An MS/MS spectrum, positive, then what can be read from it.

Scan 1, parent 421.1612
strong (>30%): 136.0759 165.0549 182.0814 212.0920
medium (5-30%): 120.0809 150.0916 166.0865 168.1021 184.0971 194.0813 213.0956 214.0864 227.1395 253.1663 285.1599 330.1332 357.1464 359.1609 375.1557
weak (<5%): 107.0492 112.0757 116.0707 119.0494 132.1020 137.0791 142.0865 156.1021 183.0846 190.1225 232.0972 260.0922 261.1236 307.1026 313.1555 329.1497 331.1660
Best ion formula, uncertain: C20H25N2O8+. tR 3.6 min.
Peak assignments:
- 150.0916 C9H12NO+
- 165.0549 C9H9O3+
- 166.0865 C9H12NO2+
- 168.1021 C9H14NO2+
- 182.0814 C9H12NO3+
- 184.0971 C9H14NO3+
- 194.0813 C10H12NO3+
- 212.0920 C10H14NO4+
- 214.0864 C13H12NO2+
- 227.1395 C11H19N2O3+ (loss of C9H6O5)
- 260.0922 C14H14NO4+ (loss of C6H11NO4)
- 285.1599 C17H21N2O2+ (loss of C3H4O6)
- 329.1497 C18H21N2O4+ (loss of C2H4O4)
- 330.1332 C18H20NO5+ (loss of C2H5NO3)
- 331.1660 C18H23N2O4+ (loss of C2H2O4)
- 359.1609 C19H23N2O5+ (loss of CH2O3)
- 375.1557 C19H23N2O6+ (loss of CH2O2)

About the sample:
Source: Filimonas sp. YR581
Instrument: Q Exactive
Sample metadata: material: culture supernatant; medium: R2A; extract: methanol-water (1:1); strain: Filimonas sp. YR581; method: C18 reverse phase, positive mode, Q Exactive
Dataset: Populus trees 153 microbial isolates
